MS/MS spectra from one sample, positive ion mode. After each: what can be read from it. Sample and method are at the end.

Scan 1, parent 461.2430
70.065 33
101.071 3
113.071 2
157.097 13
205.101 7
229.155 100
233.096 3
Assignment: Ion formula C20H37N4O6S+; adduct and structure open. Class: Carboxylic acids and derivatives. Estimated probability 1.00. Elutes at 17.5 min.
Peak assignments: 70.065 = C4H8N+; 157.097 = C7H13N2O2+; 229.155 = C11H21N2O3+

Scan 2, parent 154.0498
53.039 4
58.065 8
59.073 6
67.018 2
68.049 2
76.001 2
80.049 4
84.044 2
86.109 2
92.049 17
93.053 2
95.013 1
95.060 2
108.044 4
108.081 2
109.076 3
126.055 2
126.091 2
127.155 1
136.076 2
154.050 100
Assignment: Likely formula C7H7NO3 ([M+H]+, ion C7H8NO3+). Estimated probability 0.94. Elutes at 17.8 min.
Peak assignments: 53.039 = C4H5+ loss of C3H3NO3; 67.018 = C4H3O+ loss of C3H5NO2; 68.049 = C4H6N+ loss of C3H2O3; 80.049 = C5H6N+ loss of C2H2O3; 84.044 = C4H6NO+ loss of C3H2O2; 92.049 = C6H6N+ loss of CH2O3; 95.013 = C5H3O2+ loss of C2H5NO; 108.044 = C6H6NO+ loss of CH2O2; 126.055 = C6H8NO2+ loss of CO; 154.050 = C7H8NO3+ (precursor)

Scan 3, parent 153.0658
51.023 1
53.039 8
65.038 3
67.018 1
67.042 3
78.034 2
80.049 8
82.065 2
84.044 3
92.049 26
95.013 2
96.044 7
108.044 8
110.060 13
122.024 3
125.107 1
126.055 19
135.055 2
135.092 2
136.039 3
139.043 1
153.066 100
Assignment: Tentative: N1-Methyl-2-pyridone-5-carboxamide (C7H8N2O2, [M+H]+), Cn1cc(C(=N)O)ccc1=O, or a close isomer. Belongs to Pyridines and derivatives. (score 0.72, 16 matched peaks). Elutes at 17.9 min.
Peak assignments: 51.023 = C4H3+ loss of C3H6N2O2; 53.039 = C4H5+ loss of C3H4N2O2; 65.038 = C5H5+ loss of C2H4N2O2; 78.034 = C5H4N+ loss of C2H5NO2; 80.049 = C5H6N+ loss of C2H3NO2; 82.065 = C5H8N+ loss of C2HNO2; 84.044 = C4H6NO+ loss of C3H3NO; 92.049 = C6H6N+ loss of CH3NO2; 108.044 = C6H6NO+ loss of CH3NO; 110.060 = C6H8NO+ loss of HNCO; 122.024 = C6H4NO2+ loss of CH5N; 135.055 = C7H7N2O+ loss of H2O; 136.039 = C7H6NO2+ loss of NH3; 153.066 = C7H9N2O2+ (precursor)

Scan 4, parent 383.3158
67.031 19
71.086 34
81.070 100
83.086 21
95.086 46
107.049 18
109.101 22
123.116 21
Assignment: Ion formula C23H43O4+; adduct and structure open. Estimated probability 0.99. Elutes at 17.9 min.
Peak assignments: 71.086 = C5H11+; 81.070 = C6H9+; 83.086 = C6H11+; 95.086 = C7H11+; 107.049 = C7H7O+; 109.101 = C8H13+; 123.116 = C9H15+

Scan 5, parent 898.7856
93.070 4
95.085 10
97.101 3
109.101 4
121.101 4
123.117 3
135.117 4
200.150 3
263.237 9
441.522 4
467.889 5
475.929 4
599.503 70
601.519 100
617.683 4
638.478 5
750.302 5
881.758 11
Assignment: [M+NH4]+ of TG 54:5, C57H100O6 (rule-based lipid annotation). Elutes at 17.4 min.
Peak assignments: 95.085 = C7H11+; 109.101 = C8H13+; 121.101 = C9H13+; 263.237 = C18H31O+; 599.503 = C39H67O4+; 601.519 = C39H69O4+; 881.758 = C57H101O6+ loss of NH3

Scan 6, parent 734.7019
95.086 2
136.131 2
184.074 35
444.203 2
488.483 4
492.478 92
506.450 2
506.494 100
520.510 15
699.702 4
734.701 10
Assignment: Not annotated. Elutes at 17.4 min.

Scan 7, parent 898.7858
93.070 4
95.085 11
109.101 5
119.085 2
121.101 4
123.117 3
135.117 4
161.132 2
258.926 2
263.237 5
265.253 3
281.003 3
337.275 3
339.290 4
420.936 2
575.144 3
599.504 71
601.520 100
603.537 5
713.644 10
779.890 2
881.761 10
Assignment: Level 3: TG 54:5 | C57H100O6 | [M+NH4]+. Elutes at 17.5 min.
Peak assignments: 93.070 = C7H9+; 95.085 = C7H11+; 109.101 = C8H13+; 135.117 = C10H15+; 263.237 = C18H31O+; 339.290 = C21H39O3+; 599.504 = C39H67O4+; 601.520 = C39H69O4+; 713.644 = C47H85O4+ loss of C10H19NO2; 881.761 = C57H101O6+ loss of NH3

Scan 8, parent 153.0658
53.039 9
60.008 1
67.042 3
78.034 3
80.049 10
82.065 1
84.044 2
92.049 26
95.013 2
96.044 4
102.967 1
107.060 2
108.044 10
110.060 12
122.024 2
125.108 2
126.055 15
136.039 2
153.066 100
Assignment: [M+H]+ of C7H8N2O2: N1-Methyl-2-pyridone-5-carboxamide, Cn1cc(C(N)=O)ccc1=O, or an isomer much like it. Class: Pyridines and derivatives. Estimated probability 0.96. Elutes at 17.8 min.
Candidates for C7H8N2O2 [M+H]+, with the chance of each: N1-Methyl-2-pyridone-5-carboxamide, Cn1cc(C(N)=O)ccc1=O (0.48); not listed (0.52)
Peak assignments: 53.039 = C4H5+ loss of C3H4N2O2; 60.008 = CH2NO2+ loss of C6H7N; 78.034 = C5H4N+ loss of C2H5NO2; 80.049 = C5H6N+ loss of C2H3NO2; 82.065 = C5H8N+ loss of C2HNO2; 84.044 = C4H6NO+ loss of C3H3NO; 92.049 = C6H6N+ loss of CH3NO2; 95.013 = C5H3O2+ loss of C2H6N2; 96.044 = C5H6NO+ loss of C2H3NO; 107.060 = C6H7N2+ loss of CH2O2; 108.044 = C6H6NO+ loss of CH3NO; 110.060 = C6H8NO+ loss of HNCO; 122.024 = C6H4NO2+ loss of CH5N; 126.055 = C6H8NO2+ loss of HCN; 136.039 = C7H6NO2+ loss of NH3; 153.066 = C7H9N2O2+ (precursor)

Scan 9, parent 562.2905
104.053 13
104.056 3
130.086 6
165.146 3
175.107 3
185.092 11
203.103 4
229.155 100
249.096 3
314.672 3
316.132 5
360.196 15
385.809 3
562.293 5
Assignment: Likely formula C24H43N5O8S ([M+H]+, ion C24H44N5O8S+). Estimated probability 0.91. Elutes at 17.5 min.
Candidates for C24H43N5O8S [M+H]+, with the chance of each: CSCCC(NC(=O)C(NC(=O)C(N)C(C)O)C(C)O)C(=O)N1CCCC1C(=O)NC(CC(C)C)C(=O)O (in silico) (0.07); CCC(C)C(NC(=O)C1CCCN1C(=O)C(CCSC)NC(=O)C(NC(=O)C(N)C(C)O)C(C)O)C(=O)O (in silico) (0.05); not listed (0.88)
Peak assignments: 104.053 = C4H10NS+; 130.086 = C6H12NO2+; 185.092 = C8H13N2O3+; 203.103 = C8H15N2O4+; 229.155 = C11H21N2O3+; 316.132 = C13H22N3O4S+; 562.293 = C24H44N5O8S+ (precursor)

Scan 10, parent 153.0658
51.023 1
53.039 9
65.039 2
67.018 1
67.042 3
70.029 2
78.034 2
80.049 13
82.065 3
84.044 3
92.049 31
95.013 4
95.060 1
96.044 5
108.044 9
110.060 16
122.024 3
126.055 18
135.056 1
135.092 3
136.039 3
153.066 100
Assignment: [M+H]+ of C7H8N2O2: N1-Methyl-2-pyridone-5-carboxamide, Cn1cc(C(N)=O)ccc1=O, or an isomer much like it. Class: Pyridines and derivatives. Estimated probability 0.97. Elutes at 17.9 min.
Candidates for C7H8N2O2 [M+H]+, with the chance of each: N1-Methyl-2-pyridone-5-carboxamide, Cn1cc(C(N)=O)ccc1=O (0.48); not listed (0.52)
Peak assignments: 51.023 = C4H3+ loss of C3H6N2O2; 53.039 = C4H5+ loss of C3H4N2O2; 65.039 = C5H5+ loss of C2H4N2O2; 67.018 = C4H3O+ loss of C3H6N2O; 70.029 = C3H4NO+ loss of C4H5NO; 78.034 = C5H4N+ loss of C2H5NO2; 80.049 = C5H6N+ loss of C2H3NO2; 82.065 = C5H8N+ loss of C2HNO2; 84.044 = C4H6NO+ loss of C3H3NO; 92.049 = C6H6N+ loss of CH3NO2; 95.013 = C5H3O2+ loss of C2H6N2; 95.060 = C5H7N2+ loss of C2H2O2; 96.044 = C5H6NO+ loss of C2H3NO; 108.044 = C6H6NO+ loss of CH3NO; 110.060 = C6H8NO+ loss of HNCO; 122.024 = C6H4NO2+ loss of CH5N; 126.055 = C6H8NO2+ loss of HCN; 135.056 = C7H7N2O+ loss of H2O; 136.039 = C7H6NO2+ loss of NH3; 153.066 = C7H9N2O2+ (precursor)

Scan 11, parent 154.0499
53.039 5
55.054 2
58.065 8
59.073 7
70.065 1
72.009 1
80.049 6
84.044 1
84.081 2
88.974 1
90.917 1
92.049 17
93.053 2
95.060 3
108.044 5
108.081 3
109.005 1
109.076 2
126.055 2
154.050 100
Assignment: Likely formula C7H7NO3 ([M+H]+, ion C7H8NO3+). Estimated probability 0.93. Elutes at 17.9 min.
Peak assignments: 53.039 = C4H5+ loss of C3H3NO3; 55.054 = C4H7+ loss of C3HNO3; 70.065 = C4H8N+ loss of C3O3; 72.009 = C2H2NO2+ loss of C5H6O; 80.049 = C5H6N+ loss of C2H2O3; 84.044 = C4H6NO+ loss of C3H2O2; 92.049 = C6H6N+ loss of CH2O3; 108.044 = C6H6NO+ loss of CH2O2; 126.055 = C6H8NO2+ loss of CO; 154.050 = C7H8NO3+ (precursor)

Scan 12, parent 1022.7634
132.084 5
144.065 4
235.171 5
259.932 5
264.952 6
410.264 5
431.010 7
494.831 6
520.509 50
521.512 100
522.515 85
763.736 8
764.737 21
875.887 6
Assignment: No confident match or formula. Elutes at 17.6 min.

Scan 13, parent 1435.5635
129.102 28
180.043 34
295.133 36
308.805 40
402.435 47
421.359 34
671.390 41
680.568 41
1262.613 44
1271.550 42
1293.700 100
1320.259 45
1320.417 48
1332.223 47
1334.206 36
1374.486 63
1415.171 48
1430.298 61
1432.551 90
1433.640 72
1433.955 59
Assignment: Not annotated. Elutes at 17.7 min.

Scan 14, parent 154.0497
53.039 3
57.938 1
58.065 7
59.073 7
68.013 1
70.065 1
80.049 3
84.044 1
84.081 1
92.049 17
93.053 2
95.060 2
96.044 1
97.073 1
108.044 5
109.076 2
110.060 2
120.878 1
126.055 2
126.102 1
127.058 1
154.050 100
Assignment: Likely formula C7H7NO3 ([M+H]+, ion C7H8NO3+). Estimated probability 0.93. Elutes at 17.9 min.
Peak assignments: 53.039 = C4H5+ loss of C3H3NO3; 68.013 = C3H2NO+ loss of C4H6O2; 70.065 = C4H8N+ loss of C3O3; 80.049 = C5H6N+ loss of C2H2O3; 84.044 = C4H6NO+ loss of C3H2O2; 92.049 = C6H6N+ loss of CH2O3; 96.044 = C5H6NO+ loss of C2H2O2; 108.044 = C6H6NO+ loss of CH2O2; 110.060 = C6H8NO+ loss of CO2; 126.055 = C6H8NO2+ loss of CO; 154.050 = C7H8NO3+ (precursor)

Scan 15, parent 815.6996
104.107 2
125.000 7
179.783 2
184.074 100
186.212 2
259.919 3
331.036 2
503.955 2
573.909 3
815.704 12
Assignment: Level 3: SM 42:1;O2 | C47H95N2O6P | [M+H]+. Elutes at 17.4 min.
Peak assignments: 125.000 = C2H6O4P+; 184.074 = C5H15NO4P+; 815.704 = C47H96N2O6P+ (precursor)

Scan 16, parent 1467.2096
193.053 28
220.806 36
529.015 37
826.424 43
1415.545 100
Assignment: Not annotated. Elutes at 17.7 min.

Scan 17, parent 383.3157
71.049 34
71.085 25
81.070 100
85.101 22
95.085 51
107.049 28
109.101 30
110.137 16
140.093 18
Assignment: Ion formula C23H43O4+; adduct and structure open. May be an in-source fragment. Estimated probability 0.99. Elutes at 17.9 min.
Peak assignments: 71.049 = C4H7O+; 71.085 = C5H11+; 81.070 = C6H9+; 85.101 = C6H13+; 95.085 = C7H11+; 107.049 = C7H7O+; 109.101 = C8H13+

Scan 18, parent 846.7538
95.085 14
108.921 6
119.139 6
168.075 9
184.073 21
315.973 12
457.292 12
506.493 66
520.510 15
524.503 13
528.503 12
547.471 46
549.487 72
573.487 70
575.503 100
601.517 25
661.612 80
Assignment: Ion formula C53H100NO6+; adduct and structure open. Class: Glycerolipids. Estimated probability 0.99. Elutes at 17.5 min.
Peak assignments: 95.085 = C7H11+; 184.073 = C9H12O4+•; 506.493 = C33H64NO2+; 520.510 = C34H66NO2+; 524.503 = C33H66NO3+; 547.471 = C35H63O4+; 549.487 = C35H65O4+; 573.487 = C37H65O4+; 575.503 = C37H67O4+; 661.612 = C43H81O4+ loss of C10H19NO2

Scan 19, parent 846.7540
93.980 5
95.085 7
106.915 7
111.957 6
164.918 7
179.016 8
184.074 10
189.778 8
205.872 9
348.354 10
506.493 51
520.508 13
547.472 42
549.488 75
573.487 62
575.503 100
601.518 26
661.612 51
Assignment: Ion formula C53H100NO6+; adduct and structure open. Class: Glycerolipids. Estimated probability 0.99. Elutes at 17.4 min.
Peak assignments: 95.085 = C7H11+; 184.074 = C9H12O4+•; 506.493 = C33H64NO2+; 520.508 = C34H66NO2+; 547.472 = C35H63O4+; 549.488 = C35H65O4+; 573.487 = C37H65O4+; 575.503 = C37H67O4+; 601.518 = C39H69O4+; 661.612 = C43H81O4+ loss of C10H19NO2

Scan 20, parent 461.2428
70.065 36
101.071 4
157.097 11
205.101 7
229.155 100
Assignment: Ion formula C20H37N4O6S+; adduct and structure open. Class: Carboxylic acids and derivatives. Estimated probability 1.00. Elutes at 17.5 min.
Peak assignments: 70.065 = C4H8N+; 157.097 = C7H13N2O2+; 229.155 = C11H21N2O3+

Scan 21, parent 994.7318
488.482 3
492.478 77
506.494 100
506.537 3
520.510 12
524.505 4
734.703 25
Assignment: No confident match or formula. Elutes at 17.4 min.

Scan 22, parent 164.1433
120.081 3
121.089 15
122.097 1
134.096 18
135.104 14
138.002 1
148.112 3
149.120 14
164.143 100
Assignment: Likely formula C11H17N ([M+H]+, ion C11H18N+). Class: Pyridines and derivatives. Estimated probability 0.97. Elutes at 17.5 min.
Peak assignments: 120.081 = C8H10N+ loss of C3H8; 121.089 = C8H11N+•; 122.097 = C8H12N+ loss of C3H6; 134.096 = C9H12N+ loss of C2H6; 135.104 = C9H13N+•; 148.112 = C10H14N+ loss of CH4; 149.120 = C10H15N+•; 164.143 = C11H18N+ (precursor)

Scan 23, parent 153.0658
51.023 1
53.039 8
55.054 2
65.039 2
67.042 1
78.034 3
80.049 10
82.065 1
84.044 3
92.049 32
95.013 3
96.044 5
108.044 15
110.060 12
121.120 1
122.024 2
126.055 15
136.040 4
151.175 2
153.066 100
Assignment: [M+H]+ of C7H8N2O2: N1-Methyl-2-pyridone-5-carboxamide, Cn1cc(C(N)=O)ccc1=O, or an isomer much like it. Class: Pyridines and derivatives. Estimated probability 0.97. Elutes at 17.8 min.
Candidates for C7H8N2O2 [M+H]+, with the chance of each: N1-Methyl-2-pyridone-5-carboxamide, Cn1cc(C(N)=O)ccc1=O (0.48); not listed (0.52)
Peak assignments: 51.023 = C4H3+ loss of C3H6N2O2; 53.039 = C4H5+ loss of C3H4N2O2; 55.054 = C4H7+ loss of C3H2N2O2; 65.039 = C5H5+ loss of C2H4N2O2; 78.034 = C5H4N+ loss of C2H5NO2; 80.049 = C5H6N+ loss of C2H3NO2; 82.065 = C5H8N+ loss of C2HNO2; 84.044 = C4H6NO+ loss of C3H3NO; 92.049 = C6H6N+ loss of CH3NO2; 95.013 = C5H3O2+ loss of C2H6N2; 96.044 = C5H6NO+ loss of C2H3NO; 108.044 = C6H6NO+ loss of CH3NO; 110.060 = C6H8NO+ loss of HNCO; 122.024 = C6H4NO2+ loss of CH5N; 126.055 = C6H8NO2+ loss of HCN; 136.040 = C7H6NO2+ loss of NH3; 153.066 = C7H9N2O2+ (precursor)

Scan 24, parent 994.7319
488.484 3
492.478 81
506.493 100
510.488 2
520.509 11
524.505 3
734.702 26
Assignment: No annotation. Elutes at 17.5 min.

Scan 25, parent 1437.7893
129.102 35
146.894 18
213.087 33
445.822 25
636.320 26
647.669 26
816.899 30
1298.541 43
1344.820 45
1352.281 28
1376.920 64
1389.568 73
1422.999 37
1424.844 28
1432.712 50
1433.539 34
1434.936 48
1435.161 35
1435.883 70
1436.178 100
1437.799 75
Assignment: Unknown. Elutes at 17.7 min.

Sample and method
Acquired on: Orbitrap Fusion Lumos
Preparation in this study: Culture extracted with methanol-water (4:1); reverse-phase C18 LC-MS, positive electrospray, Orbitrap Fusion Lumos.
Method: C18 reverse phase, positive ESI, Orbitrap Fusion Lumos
Run type: pooled QC
Dataset: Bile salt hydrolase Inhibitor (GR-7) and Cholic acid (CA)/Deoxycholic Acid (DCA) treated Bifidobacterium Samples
Keywords: Bifidobacterium, Bile Acids, GR-7
